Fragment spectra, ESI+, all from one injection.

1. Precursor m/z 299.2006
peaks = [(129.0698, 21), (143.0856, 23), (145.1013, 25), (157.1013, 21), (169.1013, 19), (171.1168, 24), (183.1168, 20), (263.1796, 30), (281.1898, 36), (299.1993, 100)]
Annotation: Composition C20H27O2+; not identified further. (p = 1.00). Retention time: 9.9 min.
Fragment ions: 129.0698 C10H9+; 143.0856 C11H11+; 145.1013 C11H13+; 157.1013 C12H13+; 169.1013 C13H13+; 171.1168 C13H15+; 183.1168 C14H15+; 263.1796 C20H23+; 281.1898 C20H25O+; 299.1993 precursor

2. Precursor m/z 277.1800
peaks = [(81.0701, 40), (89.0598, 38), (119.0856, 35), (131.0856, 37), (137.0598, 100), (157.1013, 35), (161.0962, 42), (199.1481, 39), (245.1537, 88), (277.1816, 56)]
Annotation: Composition C17H25O3+; not identified further. (p = 1.00). Retention time: 9.9 min.
Fragment ions: 81.0701 C6H9+; 119.0856 C9H11+; 131.0856 C10H11+; 137.0598 C8H9O2+; 157.1013 C12H13+; 161.0962 C11H13O+; 199.1481 C15H19+; 245.1537 C16H21O2+; 277.1816 precursor

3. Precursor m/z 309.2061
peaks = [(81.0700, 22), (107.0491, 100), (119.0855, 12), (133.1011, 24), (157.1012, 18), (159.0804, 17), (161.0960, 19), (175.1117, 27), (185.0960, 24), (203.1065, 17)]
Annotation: Composition C18H29O4+; not identified further. (p = 1.00). Retention time: 9.9 min.
Fragment ions: 81.0700 C6H9+; 107.0491 C7H7O+; 119.0855 C9H11+; 133.1011 C10H13+; 157.1012 C12H13+; 159.0804 C11H11O+; 161.0960 C11H13O+; 175.1117 C12H15O+

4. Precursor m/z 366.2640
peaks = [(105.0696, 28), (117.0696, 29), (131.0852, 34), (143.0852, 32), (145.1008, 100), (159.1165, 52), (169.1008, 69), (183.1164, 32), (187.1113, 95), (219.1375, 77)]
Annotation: Ion C21H36NO4+, likely [M+NH4]+ of C21H32O4; structure open. (p = 0.97). Retention time: 9.9 min.
Fragment ions: 105.0696 C8H9+; 117.0696 C9H9+; 131.0852 C10H11+; 143.0852 C11H11+; 145.1008 C11H13+; 159.1165 C12H15+; 169.1008 C13H13+; 183.1164 C14H15+; 187.1113 C13H15O+; 219.1375 C14H19O2+

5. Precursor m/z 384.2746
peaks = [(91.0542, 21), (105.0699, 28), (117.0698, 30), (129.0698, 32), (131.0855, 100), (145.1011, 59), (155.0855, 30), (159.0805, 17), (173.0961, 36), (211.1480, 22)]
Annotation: Best ion formula, uncertain: C21H38NO5+. (p = 0.83). Retention time: 9.9 min.
Fragment ions: 91.0542 C7H7+; 105.0699 C8H9+; 117.0698 C9H9+; 129.0698 C10H9+; 131.0855 C10H11+; 145.1011 C11H13+; 155.0855 C12H11+; 159.0805 C11H11O+; 173.0961 C12H13O+; 211.1480 C16H19+

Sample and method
Source given for the study: Ocean Environmental Samples
Instrument: Q Exactive
This injection: method: Q Exactive
Dataset: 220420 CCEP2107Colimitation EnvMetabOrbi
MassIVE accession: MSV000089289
